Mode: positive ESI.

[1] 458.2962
89.0598,100 [C4H9O2+]
133.0860,84 [C6H13O3+]
87.0442,49 [C4H7O2+]
175.0967,33 [C8H15O4+]
327.2015,25 [C14H31O8+]
177.1123,20 [C8H17O4+]
99.0441,15 [C5H7O2+]
131.0704,11 [C6H11O3+]
103.0391,7 [C4H7O3+]
221.1385,7 [C10H21O5+]
309.1911,5 [C14H29O7+]
117.0547,4 [C5H9O3+]
283.1752,4 [C12H27O7+]
127.0755,4
Assignment: C20H44NO10+; most likely C20H40O10 as [M+NH4]+. No structure assigned. tR 5.1 min.

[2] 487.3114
89.0599,100 [C4H9O2+]
133.0860,75 [C6H13O3+]
99.0806,40 [C6H11O+]
143.1068,20 [C8H15O2+]
87.0442,18 [C4H7O2+]
81.0702,16 [C6H9+]
177.1124,12 [C8H17O4+]
487.3089,10 [precursor]
187.1331,9 [C10H19O3+]
239.1493,6 [C10H23O6+]
195.1230,5 [C8H19O5+]
99.0443,4 [C5H7O2+]
131.0703,4 [C6H11O3+]
151.0966,3
Assignment: The ion is C22H47O11+. Class: Organooxygen compounds. tR 5.2 min.

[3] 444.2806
127.0755,100 [C7H11O2+]
99.0442,38 [C5H7O2+]
89.0598,32 [C4H9O2+]
133.0860,20 [C6H13O3+]
99.0806,20 [C6H11O+]
117.0548,18 [C5H9O3+]
189.1122,16 [C9H17O4+]
427.2538,13 [C19H39O10+ loss of NH3]
233.1385,12 [C11H21O5+]
87.0442,9 [C4H7O2+]
205.1072,8 [C9H17O5+]
409.2422,8 [C19H37O9+ loss of H2O + NH3]
145.0860,7 [C7H13O3+]
187.1330,6 [C10H19O3+]
Assignment: C19H42NO10+; most likely C19H38O10 as [M+NH4]+. No structure assigned. tR 5.1 min.

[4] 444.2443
99.0441,100 [C5H7O2+]
117.0547,39 [C5H9O3+]
89.0598,14 [C4H9O2+]
133.0860,13 [C6H13O3+]
145.0496,10 [C6H9O4+]
103.0390,6 [C4H7O3+]
161.0810,6 [C7H13O4+]
87.0442,6 [C4H7O2+]
99.0805,5 [C6H11O+]
127.0753,4 [C7H11O2+]
399.2590,4
143.1067,3
233.1021,3
259.1541,3
Assignment: C18H38NO11+; most likely C18H34O11 as [M+NH4]+. No structure assigned. tR 4.8 min.
Ranked candidates for C18H34O11 [M+NH4]+: O=C(O)CCOCCOCCOCCOCCOCCOCCOCCC(=O)O (12%); not listed (88%)

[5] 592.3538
99.0441,100 [C5H7O2+]
89.0598,18 [C4H9O2+]
133.0860,13 [C6H13O3+]
117.0547,10 [C5H9O3+]
161.0811,4 [C7H13O4+]
177.1123,3
239.1491,2
283.1753,2
Assignment: C25H54NO14+; most likely C25H50O14 as [M+NH4]+. No structure assigned. Class: Carboxylic acids and derivatives. tR 4.8 min.
Ranked candidates for C25H50O14 [M+NH4]+: O=C(O)CCOCCOCCOCCOCCOCCOCCOCCOCCOCCOCCOCCO (9%); COC(=O)COCCOCCOCCOCCOCCOCCOCCOCCOCCOCCOCCO (4%); O=C(CCOCCOCCOCCOCCOCCOCCO)OCCOCCOCCOCCOCCO (in silico) (3%); not listed (84%)

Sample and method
Source given for the study: environmental samples
Instrument: Q Exactive
Study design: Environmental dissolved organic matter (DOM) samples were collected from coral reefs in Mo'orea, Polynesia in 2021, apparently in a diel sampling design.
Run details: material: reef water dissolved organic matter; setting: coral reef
Dataset: Moorea2021 Diel PearlJam Recharge
